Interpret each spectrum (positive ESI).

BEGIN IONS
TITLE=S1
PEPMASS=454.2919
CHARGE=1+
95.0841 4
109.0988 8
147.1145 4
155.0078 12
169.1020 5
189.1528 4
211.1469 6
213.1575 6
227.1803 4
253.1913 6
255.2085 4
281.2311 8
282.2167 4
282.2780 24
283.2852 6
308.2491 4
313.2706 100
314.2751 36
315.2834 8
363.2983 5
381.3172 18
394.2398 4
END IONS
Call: Fragments are those of a lysophosphatidylethanolamine. Mass fits LPE 16:0, C21H44NO7P, as [M+H]+. The spectrum gives chain length, not branching or attachment site. tR 351 s.
Peak formulas, by exact mass: 95.0841 C7H11+; 169.1020 C13H13+; 253.1913 C12H30O3P+; 282.2167 C13H33NO3P+; 282.2780 C18H36NO+; 313.2706 C19H37O3+; 363.2983 C20H44O3P+ loss of CHNO4

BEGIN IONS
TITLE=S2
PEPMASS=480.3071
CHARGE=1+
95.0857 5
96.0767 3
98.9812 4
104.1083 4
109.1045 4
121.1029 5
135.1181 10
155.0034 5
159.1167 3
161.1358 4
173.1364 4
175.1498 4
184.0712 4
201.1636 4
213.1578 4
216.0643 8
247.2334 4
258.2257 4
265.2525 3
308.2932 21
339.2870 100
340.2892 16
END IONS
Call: lysophosphatidylethanolamine; LPE 18:1; C23H46NO7P; [M+H]+. The chain is known only by its carbons and double bonds. tR 360 s.
Peak formulas, by exact mass: 95.0857 C7H11+; 201.1636 C15H21+; 308.2932 C20H38NO+; 339.2870 C21H39O3+

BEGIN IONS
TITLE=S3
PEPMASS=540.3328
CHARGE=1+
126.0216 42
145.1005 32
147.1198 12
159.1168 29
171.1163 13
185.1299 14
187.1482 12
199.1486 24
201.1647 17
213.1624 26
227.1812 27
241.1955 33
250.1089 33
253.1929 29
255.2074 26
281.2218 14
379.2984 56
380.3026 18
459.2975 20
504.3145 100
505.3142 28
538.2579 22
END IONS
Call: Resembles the [M+H-H2O]+ spectrum of (((3a,7a,14a)-3,7,14-trihydroxy-24-oxocholan-24-yl)amino)ethanesulfonic acid (CC(CCC(=O)NCCS(=O)(=O)O)C1CCC2(O)C3C(O)CC4CC(O)CCC4(C)C3CCC12C, m/z 498.2884); the precursor differs by +C3H6. Ion formula C29H50NO6S+. The scaffold is a hypothesis. tR 295 s.
Peak formulas, by exact mass: 126.0216 C2H8NO3S+; 145.1005 C11H13+; 147.1198 C8H19S+; 159.1168 C12H15+; 171.1163 C13H15+; 187.1482 C14H19+; 199.1486 C15H19+; 213.1624 C16H21+; 227.1812 C14H27S+; 253.1929 C19H25+; 255.2074 C19H27+; 504.3145 C29H46NO4S+ loss of 2 H2O

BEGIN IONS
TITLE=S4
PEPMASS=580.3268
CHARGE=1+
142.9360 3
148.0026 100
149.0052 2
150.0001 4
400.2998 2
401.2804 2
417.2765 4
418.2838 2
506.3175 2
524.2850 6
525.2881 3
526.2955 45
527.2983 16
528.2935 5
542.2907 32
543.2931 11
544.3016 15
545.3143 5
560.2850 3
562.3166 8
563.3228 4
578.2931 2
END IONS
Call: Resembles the [M+Na]+ spectrum of (((3a,7a,14a)-3,7,14-trihydroxy-24-oxocholan-24-yl)amino)ethanesulfonic acid (CC(CCC(=O)NCCS(=O)(=O)O)C1CCC2(O)C3C(O)CC4CC(O)CCC4(C)C3CCC12C, m/z 538.2809); the precursor differs by +C3H6. So [M+Na]+ of C29H51NO7S. The scaffold is a hypothesis. tR 297 s.
Peak formulas, by exact mass: 506.3175 C25H48NO7S+ loss of C4H3Na; 562.3166 C29H49NNaO6S+ loss of H2O

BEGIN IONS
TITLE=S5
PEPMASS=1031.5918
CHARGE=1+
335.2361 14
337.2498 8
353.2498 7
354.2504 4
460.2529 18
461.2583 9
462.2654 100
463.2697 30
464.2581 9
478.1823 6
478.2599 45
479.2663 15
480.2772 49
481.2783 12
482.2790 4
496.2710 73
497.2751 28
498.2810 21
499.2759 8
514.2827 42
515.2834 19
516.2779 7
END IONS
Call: The ion is C52H91N2O14S2+. Class: Steroids and steroid derivatives. tR 239 s.
Ranked candidates for C26H45NO7S [2M+H]+: 30% taurohyocholic acid, CC(CCC(=O)NCCS(=O)(=O)O)C1CCC2C3C(O)C(O)C4CC(O)CCC4(C)C3CCC12C; 13% Taurocholic acid, CC(CCC(=O)NCCS(=O)(=O)O)C1CCC2C3C(O)CC4CC(O)CCC4(C)C3CC(O)C12C; 57% not listed

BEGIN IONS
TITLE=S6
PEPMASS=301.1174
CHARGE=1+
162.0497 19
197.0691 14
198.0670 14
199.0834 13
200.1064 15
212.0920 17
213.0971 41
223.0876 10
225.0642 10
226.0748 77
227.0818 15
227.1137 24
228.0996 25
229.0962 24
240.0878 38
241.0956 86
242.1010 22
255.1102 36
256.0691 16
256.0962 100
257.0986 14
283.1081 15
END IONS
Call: The ion is C16H17N2O4+. tR 199 s.
Peak formulas, by exact mass: 197.0691 C12H9N2O+; 200.1064 C13H14NO+; 212.0920 C10H14NO4+ loss of C6H3N; 223.0876 C14H11N2O+ loss of C2H6O3; 225.0642 C13H9N2O2+ loss of C3H8O2; 227.0818 C13H11N2O2+ loss of C3H6O2; 228.0996 C14H14NO2+ loss of C2H3NO2; 229.0962 C13H13N2O2+ loss of C3H4O2; 241.0956 C14H13N2O2+ loss of C2H4O2; 255.1102 C15H15N2O2+ loss of CH2O2; 256.0962 C15H14NO3+ loss of CH3NO; 283.1081 C16H15N2O3+ loss of H2O
Ranked candidates for C16H16N2O4 [M+H]+: 14% C=CC1=C(C)C(=CC2=NC(=O)C(CCC(=O)O)=C2C)NC1=O; 4% CCc1cc(=O)n(C)c2c1C(=O)C1=C(NC(O)C=C1C)C2=O; 82% not listed

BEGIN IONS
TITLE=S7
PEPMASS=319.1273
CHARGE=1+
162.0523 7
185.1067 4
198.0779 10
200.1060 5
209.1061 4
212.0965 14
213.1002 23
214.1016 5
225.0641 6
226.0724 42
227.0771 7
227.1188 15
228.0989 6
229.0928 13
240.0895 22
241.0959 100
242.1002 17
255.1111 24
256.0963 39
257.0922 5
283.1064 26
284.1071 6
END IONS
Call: Ion C16H19N2O5+, likely [M+H]+ of C16H18N2O5; structure open. tR 199 s.
Peak formulas, by exact mass: 185.1067 C12H13N2+; 200.1060 C13H14NO+; 209.1061 C14H13N2+; 213.1002 C13H13N2O+; 225.0641 C13H9N2O2+ loss of C3H10O3; 227.1188 C14H15N2O+ loss of C2H4O4; 241.0959 C14H13N2O2+ loss of C2H6O3; 255.1111 C15H15N2O2+ loss of CH2O2 + H2O; 256.0963 C15H14NO3+ loss of CH5NO2; 257.0922 C14H13N2O3+ loss of C2H6O2; 283.1064 C16H15N2O3+ loss of 2 H2O
Ranked candidates for C16H18N2O5 [M+H]+: 10% C=CC1=C(C)C(O)(C=C2NC(=O)C(CCC(=O)O)=C2C)NC1=O; 8% C=CC1=C(C)C(=O)NC1(O)C=C1NC(=O)C(CCC(=O)O)=C1C; 5% C=CC1=C(C)C(=O)NC1=CC1(O)NC(=O)C(CCC(=O)O)=C1C; 77% not listed

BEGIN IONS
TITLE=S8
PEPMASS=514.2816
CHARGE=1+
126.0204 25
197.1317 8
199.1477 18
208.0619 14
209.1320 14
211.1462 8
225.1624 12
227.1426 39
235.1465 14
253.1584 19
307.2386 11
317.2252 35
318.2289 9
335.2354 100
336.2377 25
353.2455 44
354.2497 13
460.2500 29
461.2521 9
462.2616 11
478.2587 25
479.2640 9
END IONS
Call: The ion is C26H44NO7S+. Class: Steroids and steroid derivatives. tR 239 s.
Peak formulas, by exact mass: 126.0204 C2H8NO3S+; 197.1317 C15H17+; 199.1477 C15H19+; 208.0619 C7H14NO4S+; 209.1320 C16H17+; 211.1462 C16H19+; 225.1624 C17H21+; 227.1426 C16H19O+; 235.1465 C18H19+; 253.1584 C18H21O+; 307.2386 C23H31+; 317.2252 C24H29+; 335.2354 C24H31O+; 353.2455 C24H33O2+; 460.2500 C26H38NO4S+ loss of 3 H2O; 478.2587 C26H40NO5S+ loss of 2 H2O

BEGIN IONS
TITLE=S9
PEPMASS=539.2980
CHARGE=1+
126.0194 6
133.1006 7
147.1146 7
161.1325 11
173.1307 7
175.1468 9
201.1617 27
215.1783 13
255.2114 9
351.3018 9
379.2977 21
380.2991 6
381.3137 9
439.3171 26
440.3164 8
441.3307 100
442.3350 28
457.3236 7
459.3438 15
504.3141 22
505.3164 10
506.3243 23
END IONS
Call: Ion C27H48NaO7S+, likely [M+Na]+ of C27H48O7S; structure open. Class: Steroids and steroid derivatives. tR 319 s.
Peak formulas, by exact mass: 133.1006 C10H13+; 161.1325 C12H17+; 441.3307 C27H46NaO3+ loss of H2O4S; 457.3236 C27H46NaO4+ loss of H2O3S; 459.3438 C27H48NaO4+ loss of SO3
Ranked candidates for C27H48O7S [M+Na]+: 7% CC(CO)CCCC(C)C1CCC2C3C(O)CC4C(O)C(OS(=O)(=O)O)CCC4(C)C3CCC12C; 7% CC(C)C(CCC(C)C1CC(O)C2C3CC(O)C4CC(O)CCC4(C)C3CCC12C)OS(=O)(=O)O; 86% not listed

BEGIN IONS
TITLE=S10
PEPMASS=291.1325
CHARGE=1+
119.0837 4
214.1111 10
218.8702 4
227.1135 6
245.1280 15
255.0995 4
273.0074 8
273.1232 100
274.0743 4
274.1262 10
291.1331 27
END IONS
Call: Ion C15H19N2O4+, likely [M+H]+ of C15H18N2O4; structure open. tR 104 s.
Peak formulas, by exact mass: 119.0837 C9H11+; 245.1280 C14H17N2O2+ loss of CH2O2; 273.1232 C15H17N2O3+ loss of H2O; 291.1331 C15H19N2O4+ (precursor)

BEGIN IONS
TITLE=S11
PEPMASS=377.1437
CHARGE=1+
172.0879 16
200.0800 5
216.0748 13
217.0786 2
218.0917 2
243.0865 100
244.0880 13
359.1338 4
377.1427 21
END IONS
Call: C17H20N4O6, [M+H]+: Riboflavin or an isomer (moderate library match). Cc1cc2nc3c(=O)[nH]c(=O)nc-3n(CC(O)C(O)C(O)CO)c2cc1C. Class: Organoheterocyclic compounds / Pteridines and derivatives. tR 166 s.
Peak formulas, by exact mass: 200.0800 C11H10N3O+; 216.0748 C11H10N3O2+; 218.0917 C11H12N3O2+; 359.1338 C17H19N4O5+ loss of H2O; 377.1427 C17H21N4O6+ (precursor)

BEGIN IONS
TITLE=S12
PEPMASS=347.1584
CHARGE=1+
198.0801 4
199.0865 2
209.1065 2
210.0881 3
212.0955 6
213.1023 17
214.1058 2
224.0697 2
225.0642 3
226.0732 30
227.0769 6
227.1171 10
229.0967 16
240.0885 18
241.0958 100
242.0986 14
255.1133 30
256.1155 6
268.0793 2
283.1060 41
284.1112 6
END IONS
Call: Ion C18H23N2O5+, likely [M+H]+ of C18H22N2O5; structure open. tR 250 s.
Peak formulas, by exact mass: 213.1023 C13H13N2O+; 227.1171 C14H15N2O+; 229.0967 C13H13N2O2+; 241.0958 C14H13N2O2+; 255.1133 C15H15N2O2+ loss of C3H8O3; 283.1060 C16H15N2O3+ loss of C2H8O2

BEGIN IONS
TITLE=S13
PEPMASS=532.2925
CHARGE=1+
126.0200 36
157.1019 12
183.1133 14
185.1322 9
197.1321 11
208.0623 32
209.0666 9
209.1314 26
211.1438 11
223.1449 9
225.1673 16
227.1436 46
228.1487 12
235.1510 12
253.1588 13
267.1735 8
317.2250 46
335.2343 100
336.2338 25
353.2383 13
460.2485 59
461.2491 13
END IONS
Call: Ion C26H46NO8S+, likely [M+H]+ of C26H45NO8S; structure open. Class: Steroids and steroid derivatives. tR 214 s.
Peak formulas, by exact mass: 126.0200 C2H8NO3S+; 157.1019 C12H13+; 185.1322 C14H17+; 197.1321 C15H17+; 208.0623 C7H14NO4S+; 209.1314 C16H17+; 225.1673 C14H25S+; 267.1735 C19H23O+; 317.2250 C24H29+; 335.2343 C24H31O+; 460.2485 C26H38NO4S+ loss of H8O4
Ranked candidates for C26H45NO8S [M+H]+: 4% CC(CCC(=O)NCCS(=O)(=O)O)C1CCC2(O)C3C(O)CC4CC(O)CC(O)C4(C)C3CCC12C; 3% CC(CCC(=O)NCCS(=O)(=O)O)C1CCC2C3C(O)C(O)C4CC(O)CCC4(C)C3CC(O)C12C (in silico); 3% CC(CCC(=O)NCCS(=O)(=O)O)C1CCC2C3C(O)CC4CC(O)CC(O)C4(C)C3CC(O)C12C (in silico); 90% not listed

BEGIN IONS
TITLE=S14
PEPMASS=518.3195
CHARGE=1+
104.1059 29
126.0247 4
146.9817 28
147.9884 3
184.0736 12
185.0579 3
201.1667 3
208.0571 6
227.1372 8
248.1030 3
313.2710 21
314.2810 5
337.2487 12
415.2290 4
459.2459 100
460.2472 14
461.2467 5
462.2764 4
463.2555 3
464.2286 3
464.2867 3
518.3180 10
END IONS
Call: [M+Na]+ of LPC 16:0, C24H50NO7P. tR 353 s.
Peak formulas, by exact mass: 104.1059 C5H14NO+; 146.9817 C2H5NaO4P+; 313.2710 C19H37O3+; 459.2459 C21H41NaO7P+ loss of C3H9N; 518.3180 C24H50NNaO7P+ (precursor)

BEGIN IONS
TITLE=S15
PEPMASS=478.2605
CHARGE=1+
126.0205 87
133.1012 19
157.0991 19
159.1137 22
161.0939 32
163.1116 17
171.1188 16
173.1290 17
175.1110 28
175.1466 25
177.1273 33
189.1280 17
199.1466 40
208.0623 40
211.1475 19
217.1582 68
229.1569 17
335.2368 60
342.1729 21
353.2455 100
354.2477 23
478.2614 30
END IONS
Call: Ion C26H40NO5S+, likely [M+H]+ of C26H39NO5S; structure open. Class: Steroids and steroid derivatives. tR 294 s.
Peak formulas, by exact mass: 126.0205 C2H8NO3S+; 133.1012 C10H13+; 163.1116 C11H15O+; 171.1188 C10H19S+; 175.1110 C12H15O+; 175.1466 C13H19+; 177.1273 C12H17O+; 189.1280 C13H17O+; 199.1466 C15H19+; 208.0623 C7H14NO4S+; 211.1475 C16H19+; 217.1582 C15H21O+; 229.1569 C16H21O+; 342.1729 C17H28NO4S+; 353.2455 C24H33O2+; 478.2614 C26H40NO5S+ (precursor)
Ranked candidates: 17% CC(CCC(=O)NCCS(=O)(=O)O)C1CCC2C3C=CC4=CC(=O)CCC4(C)C3CCC12C as [M+H]+ (in silico); 6% CC(CCC(=O)NCCS(=O)(=O)O)C1CCC2C3C(O)CC4=CC(=O)CCC4(C)C3CCC12C as [M+H-H2O]+; 77% not listed

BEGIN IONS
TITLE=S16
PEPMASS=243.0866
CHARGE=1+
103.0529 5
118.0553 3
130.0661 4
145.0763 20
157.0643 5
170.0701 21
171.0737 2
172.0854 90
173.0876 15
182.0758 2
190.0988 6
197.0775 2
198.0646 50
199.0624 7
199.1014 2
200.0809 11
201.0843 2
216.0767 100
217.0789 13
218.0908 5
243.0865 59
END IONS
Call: Neutral formula C12H10N4O2 ([M+H]+); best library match lumichrome, SMILES Cc1cc2nc3[nH]c(=O)[nH]c(=O)c3nc2cc1C. Belongs to Organoheterocyclic compounds / Pteridines and derivatives. tR 204 s.
Peak formulas, by exact mass: 103.0529 C8H7+; 130.0661 C9H8N+; 145.0763 C9H9N2+ loss of C3H2N2O2; 170.0701 C10H8N3+ loss of C2H3NO2; 172.0854 C10H10N3+ loss of C2HNO2; 198.0646 C11H8N3O+ loss of CH3NO; 200.0809 C11H10N3O+ loss of HNCO; 216.0767 C11H10N3O2+ loss of HCN; 243.0865 C12H11N4O2+ (precursor)

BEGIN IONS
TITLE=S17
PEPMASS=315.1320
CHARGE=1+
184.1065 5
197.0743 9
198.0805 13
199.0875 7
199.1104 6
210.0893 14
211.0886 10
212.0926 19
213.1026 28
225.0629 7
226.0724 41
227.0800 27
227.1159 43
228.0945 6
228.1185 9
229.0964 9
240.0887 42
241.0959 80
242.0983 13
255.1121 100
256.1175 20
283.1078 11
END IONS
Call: Ion C17H19N2O4+, likely [M+H]+ of C17H18N2O4; structure open. tR 250 s.
Peak formulas, by exact mass: 199.0875 C12H11N2O+; 199.1104 C14H15O+; 210.0893 C14H12NO+; 212.0926 C10H14NO4+; 213.1026 C13H13N2O+; 227.0800 C13H11N2O2+ loss of C4H8O2; 227.1159 C14H15N2O+ loss of C3H4O3; 229.0964 C13H13N2O2+ loss of C4H6O2; 241.0959 C14H13N2O2+ loss of C3H6O2; 255.1121 C15H15N2O2+ loss of C2H4O2; 283.1078 C16H15N2O3+ loss of CH4O

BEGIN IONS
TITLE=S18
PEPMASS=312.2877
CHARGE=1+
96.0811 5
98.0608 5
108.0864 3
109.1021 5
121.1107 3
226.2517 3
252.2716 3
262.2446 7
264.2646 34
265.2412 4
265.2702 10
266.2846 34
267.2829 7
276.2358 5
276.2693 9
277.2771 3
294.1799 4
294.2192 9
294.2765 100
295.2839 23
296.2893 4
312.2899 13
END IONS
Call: The ion is C19H38NO2+. tR 317 s.
Peak formulas, by exact mass: 96.0811 C6H10N+; 98.0608 C5H8NO+; 109.1021 C8H13+; 266.2846 C18H36N+ loss of CH2O2; 276.2693 C19H34N+ loss of 2 H2O; 294.2765 C19H36NO+ loss of H2O; 312.2899 C19H38NO2+ (precursor)

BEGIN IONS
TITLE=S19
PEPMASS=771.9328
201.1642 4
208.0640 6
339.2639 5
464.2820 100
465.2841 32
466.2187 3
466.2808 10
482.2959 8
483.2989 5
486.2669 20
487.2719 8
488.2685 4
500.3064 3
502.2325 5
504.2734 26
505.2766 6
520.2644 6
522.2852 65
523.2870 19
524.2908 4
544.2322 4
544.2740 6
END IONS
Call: Unassigned. tR 283 s.

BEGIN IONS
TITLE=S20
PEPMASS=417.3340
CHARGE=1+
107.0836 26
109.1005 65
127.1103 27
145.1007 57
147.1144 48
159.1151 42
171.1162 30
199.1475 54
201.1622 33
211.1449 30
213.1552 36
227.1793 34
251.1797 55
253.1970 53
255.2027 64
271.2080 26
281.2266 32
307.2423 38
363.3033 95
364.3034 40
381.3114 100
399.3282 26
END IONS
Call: The ion is C27H45O3+. Class: Steroids and steroid derivatives. tR 321 s.
Peak formulas, by exact mass: 107.0836 C8H11+; 109.1005 C8H13+; 127.1103 C8H15O+; 145.1007 C11H13+; 159.1151 C12H15+; 171.1162 C13H15+; 199.1475 C15H19+; 201.1622 C15H21+; 227.1793 C17H23+; 363.3033 C27H39+ loss of 3 H2O; 381.3114 C27H41O+ loss of 2 H2O; 399.3282 C27H43O2+ loss of H2O

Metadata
Source given for the study: animalia
Acquired on: maXis
Preparation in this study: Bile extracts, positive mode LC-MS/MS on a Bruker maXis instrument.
Material: bile
Method: positive mode LC-MS/MS, maXis
Data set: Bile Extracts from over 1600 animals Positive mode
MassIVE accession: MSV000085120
